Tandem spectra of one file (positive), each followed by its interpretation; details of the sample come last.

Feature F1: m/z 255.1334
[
111.061  5,
118.064  2,
125.108  2,
139.011  2,
139.050  66 (C6H7N2O2+),
140.056  10,
141.064  2,
153.066  11 (C7H9N2O2+),
154.065  3,
167.086  2,
195.108  4,
197.131  2,
198.064  7,
209.091  2,
209.128  32 (C11H17N2O2+ (loss of CH2O2)),
210.129  5,
219.114  3,
237.049  2,
237.123  100 (C12H17N2O3+ (loss of H2O)),
238.124  16,
239.130  2,
255.134  36 (C12H19N2O4+ precursor)
]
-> C12H19N2O4+; most likely C12H18N2O4 as [M+H]+. No structure assigned. Observed at 104 s.

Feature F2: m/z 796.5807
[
146.981  22,
184.073  100 (C5H15NO4P+),
185.077  7,
577.516  3,
599.500  3,
613.480  3,
613.525  3,
625.517  5,
655.563  5 (C43H75O4+),
656.568  3,
723.495  6 (C41H72O8P+ (loss of C4H11N)),
724.506  3,
737.513  4,
738.515  3,
749.506  6,
750.512  3,
751.545  2,
782.566  15 (C44H81NO8P+ (loss of CH2)),
783.561  5,
786.604  7,
787.581  2,
796.591  11 (C45H83NO8P+ precursor)
]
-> Composition C45H83NO8P+; not identified further. Likely class: Glycerophospholipids. Observed at 427 s.

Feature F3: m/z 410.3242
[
107.086  16 (C8H11+),
119.086  12 (C9H11+),
121.103  10,
135.118  10 (C10H15+),
149.133  9 (C11H17+),
161.134  22,
163.153  15,
175.147  13 (C13H19+),
187.148  12 (C14H19+),
189.166  13,
201.167  17,
207.138  11,
215.180  30 (C16H23+),
221.154  17 (C14H21O2+),
243.212  12,
247.171  21,
249.183  11,
261.183  18,
263.199  10,
275.200  10,
357.276  100 (C24H37O2+ (loss of 2 H2O + NH3)),
358.285  26
]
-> Formula C24H40O4, ion [M+NH4]+. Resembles Deoxycholic acid (CC(CCC(=O)O)C1CCC2C3CCC4CC(O)CCC4(C)C3CC(O)C12C) but not peak for peak; possibly an isomer. Could also be ChenoDeoxyCholic acid (CC(CCC(=O)O)C1CCC2C3C(O)CC4CC(O)CCC4(C)C3CCC12C). Observed at 339 s.

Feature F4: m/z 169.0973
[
95.062  18,
96.082  5,
104.057  5,
107.062  4,
108.066  5,
109.036  7,
109.075  12 (C6H9N2+ (loss of C2H4O2)),
111.057  3,
121.084  10,
122.092  4,
123.090  21,
124.092  4,
127.052  39 (C5H7N2O2+ (loss of C3H6)),
128.057  5,
140.059  8,
151.081  4,
153.066  89 (C7H9N2O2+ (loss of CH4)),
154.044  4,
154.075  65,
155.078  3,
156.084  4,
169.099  100 (C8H13N2O2+ precursor)
]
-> C8H13N2O2+; most likely C8H12N2O2 as [M+H]+. No structure assigned. Observed at 24 s.
Chance of each structure for C8H12N2O2 [M+H]+: 0.10 2-(4-propan-2-ylimidazol-1-yl)acetic acid, CC(C)c1cn(CC(=O)O)cn1 | 0.05 3-methyl-2-propan-2-ylimidazole-4-carboxylic acid, CC(C)c1ncc(C(=O)O)n1C | 0.04 2-(2-propan-2-ylimidazol-1-yl)acetic acid, CC(C)c1nccn1CC(=O)O | 0.81 none of these

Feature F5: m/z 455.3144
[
107.086  36 (C8H11+),
119.084  40 (C9H11+),
133.098  44,
145.102  62 (C11H13+),
147.118  45 (C11H15+),
157.102  34 (C12H13+),
159.117  91 (C12H15+),
161.131  68 (C12H17+),
163.151  45,
171.117  77 (C13H15+),
173.132  75 (C13H17+),
175.146  73,
185.132  81 (C14H17+),
187.148  100 (C14H19+),
189.165  35 (C14H21+),
199.145  46,
201.166  63 (C15H21+),
203.142  43 (C14H19O+),
205.158  35 (C14H21O+),
217.123  36 (C14H17O2+),
231.141  59,
437.304  40 (C29H41O3+ (loss of H2O))
]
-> Composition C29H43O4+; not identified further. Observed at 318 s.

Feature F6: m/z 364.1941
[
116.098  3,
128.108  11 (C7H14NO+),
128.143  8 (C8H18N+),
146.154  5 (C8H20NO+),
170.097  3,
170.154  100 (C10H20NO+),
171.159  11,
188.164  36 (C10H22NO2+),
189.164  4,
191.103  3,
278.115  2
]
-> C16H30NO8+; most likely C16H29NO8 as [M+H]+. No structure assigned. Observed at 184 s.

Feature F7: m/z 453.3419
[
100.112  34 (C6H14N+),
111.045  4 (C6H7O2+),
128.070  5 (C6H10NO2+),
139.089  4,
140.073  3,
182.153  25 (C11H20NO+),
192.139  3,
209.165  71 (C12H21N2O+),
210.149  85 (C12H20NO2+),
211.149  11 (C16H19+),
226.191  21 (C12H24N3O+),
227.177  10 (C12H23N2O2+),
228.161  6 (C12H22NO3+),
326.279  24 (C18H36N3O2+),
327.286  4,
335.238  4,
336.228  17 (C18H30N3O3+),
337.232  4,
417.324  4 (C24H41N4O2+ (loss of 2 H2O)),
435.332  37 (C24H43N4O3+ (loss of H2O)),
436.334  9,
453.341  100 (C24H45N4O4+ precursor)
]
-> Composition C24H45N4O4+; not identified further. Observed at 196 s.

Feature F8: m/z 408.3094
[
105.071  18 (C8H9+),
119.085  19 (C9H11+),
145.104  16,
147.115  21,
159.117  44 (C12H15+),
161.136  22,
171.110  24,
185.127  19,
199.144  27,
201.162  26 (C15H21+),
209.133  39 (C16H17+),
211.147  27 (C16H19+),
213.165  32 (C16H21+),
223.152  17,
227.143  67,
227.177  33,
229.160  17,
241.161  18,
295.205  17 (C21H27O+),
319.241  63 (C24H31+ (loss of H11NO4)),
337.252  100 (C24H33O+ (loss of H9NO3)),
354.276  78
]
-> Composition C24H42NO4+; not identified further. Observed at 274 s.

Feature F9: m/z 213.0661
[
140.050  12 (C10H6N+ (loss of C2H3NO2)),
167.061  16 (C11H7N2+ (loss of CH2O2)),
168.065  4,
185.070  100 (C11H9N2O+ (loss of CO)),
186.075  12,
187.082  2,
195.054  3,
211.144  3,
213.066  6 (C12H9N2O2+ precursor)
]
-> C12H9N2O2+; most likely C12H8N2O2 as [M+H]+. No structure assigned. Observed at 149 s.
Chance of each structure for C12H8N2O2 [M+H]+: 0.24 9H-pyrido[3,4-b]indole-3-carboxylic acid, O=C(O)c1cc2c(cn1)[nH]c1ccccc12 | 0.05 1,6-Phenazinediol, O=c1cccc2[nH]c3c(O)cccc3nc1-2 | 0.71 none of these

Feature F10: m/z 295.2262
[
105.068  40 (C8H9+),
107.084  29 (C8H11+),
109.102  36 (C8H13+),
111.079  24,
119.086  52 (C9H11+),
121.101  21 (C9H13+),
133.102  51 (C10H13+),
135.119  27,
137.098  27 (C9H13O+),
139.114  24,
145.101  30 (C11H13+),
147.083  18,
147.118  40 (C11H15+),
149.134  20,
151.113  100 (C10H15O+),
161.134  19 (C12H17+),
163.113  32,
165.126  30,
171.118  18,
221.155  18 (C14H21O2+ (loss of C4H10O)),
277.215  59 (C18H29O2+ (loss of H2O)),
278.216  27
]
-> Composition C18H31O3+; not identified further. Observed at 266 s.

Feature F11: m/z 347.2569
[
95.084  21,
107.084  40 (C8H11+),
119.084  23 (C9H11+),
121.100  40 (C9H13+),
131.085  42 (C10H11+),
133.100  28 (C10H13+),
135.118  55 (C10H15+),
145.098  29,
147.118  48 (C11H15+),
149.133  77 (C11H17+),
151.112  22 (C10H15O+),
159.119  52,
161.134  98 (C12H17+),
173.134  80 (C13H17+),
175.148  31 (C13H19+),
193.119  46,
195.138  45 (C12H19O2+),
203.106  33 (C13H15O2+),
255.210  100 (C19H27+ (loss of C3H8O3)),
256.212  42,
329.244  36 (C22H33O2+ (loss of H2O)),
331.185  23
]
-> Composition C22H35O3+; not identified further. Observed at 278 s.
Chance of each structure: 0.13 CC1C(=O)OC2CC3C4CCC5CC(O)CCC5(C)C4CCC3(C)C21 as [M+H]+ | 0.06 Dinordeoxycholic acid, CC(C(=O)O)C1CCC2C3CCC4CC(O)CCC4(C)C3CC(O)C12C as [M+H-H2O]+ | 0.04 Bis-nor-chenodeoxycholic-acid, CC(C(=O)O)C1CCC2C3C(O)CC4CC(O)CCC4(C)C3CCC12C as [M+H-H2O]+ | 0.77 none of these

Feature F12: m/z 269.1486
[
139.051  31 (C6H7N2O2+),
139.125  2,
140.056  8,
153.066  6 (C7H9N2O2+),
167.085  3,
185.071  2,
209.130  4,
223.143  24 (C12H19N2O2+ (loss of CH2O2)),
224.145  2,
233.125  3,
251.138  100 (C13H19N2O3+ (loss of H2O)),
252.143  15,
269.150  22 (C13H21N2O4+ precursor)
]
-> C13H21N2O4+; most likely C13H20N2O4 as [M+H]+. No structure assigned. Observed at 161 s.

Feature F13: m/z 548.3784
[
111.117  24 (C8H15+),
121.066  87 (C8H9O+),
122.071  11,
129.128  15 (C8H17O+),
133.066  37 (C9H9O+),
133.087  47 (C6H13O3+),
147.079  23 (C10H11O+),
161.097  33 (C11H13O+),
165.092  59 (C10H13O2+),
175.112  100 (C12H15O+),
176.112  13,
177.112  22 (C8H17O4+),
201.129  19 (C14H17O+),
209.118  28 (C12H17O3+),
219.138  14 (C14H19O2+),
231.174  65 (C16H23O+),
232.177  10,
257.192  16 (C18H25O+),
275.198  54 (C18H27O2+),
276.204  12,
403.231  20 (C20H35O8+),
443.266  11
]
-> C28H54NO9+; most likely C28H50O9 as [M+NH4]+. No structure assigned. Observed at 295 s.

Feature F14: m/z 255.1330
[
123.056  4 (C6H7N2O+),
127.055  3,
136.109  5,
139.050  60 (C6H7N2O2+),
140.057  24,
141.070  4 (C11H9+),
153.071  6,
167.083  5 (C8H11N2O2+ (loss of C4H8O2)),
181.098  5 (C9H13N2O2+ (loss of C3H6O2)),
191.080  4 (C10H11N2O2+ (loss of C2H8O2)),
193.136  4,
195.121  3,
207.120  3,
209.077  4,
209.130  38 (C11H17N2O2+ (loss of CH2O2)),
210.119  6,
219.111  5 (C12H15N2O2+ (loss of 2 H2O)),
237.124  100 (C12H17N2O3+ (loss of H2O)),
238.091  3,
238.124  18,
239.124  4,
255.135  40 (C12H19N2O4+ precursor)
]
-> C12H19N2O4+; most likely C12H18N2O4 as [M+H]+. No structure assigned. Observed at 73 s.

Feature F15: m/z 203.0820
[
97.055  5,
104.050  7 (C7H6N+ (loss of C4H5NO2)),
111.087  6,
117.061  11,
118.065  10 (C8H8N+ (loss of C3H3NO2)),
130.066  27 (C9H8N+ (loss of C2H3NO2)),
131.069  6,
132.087  8,
143.071  9,
144.055  6,
144.072  15,
145.079  7,
146.056  8,
153.003  6,
157.076  51 (C10H9N2+ (loss of CH2O2)),
158.059  11 (C10H8NO+ (loss of CH3NO)),
158.085  22,
159.031  5,
164.061  5,
185.070  8 (C11H9N2O+ (loss of H2O)),
190.074  6,
203.082  100 (C11H11N2O2+ precursor)
]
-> C11H11N2O2+; most likely C11H10N2O2 as [M+H]+. No structure assigned. Observed at 63 s.

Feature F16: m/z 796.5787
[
146.958  3,
146.982  14,
184.073  100 (C5H15NO4P+),
185.076  5,
504.346  2,
599.498  5,
603.536  3,
613.514  2,
625.520  6,
655.561  8,
656.542  2,
656.579  3,
723.465  3,
724.479  4,
737.526  4,
749.509  5,
750.521  4,
782.561  13,
783.504  3,
783.569  8,
784.558  2,
786.597  4
]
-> Composition C45H83NO8P+; not identified further. Likely class: Glycerophospholipids. Observed at 396 s.

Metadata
Source given for the study: animalia
Mass spectrometer: maXis
Preparation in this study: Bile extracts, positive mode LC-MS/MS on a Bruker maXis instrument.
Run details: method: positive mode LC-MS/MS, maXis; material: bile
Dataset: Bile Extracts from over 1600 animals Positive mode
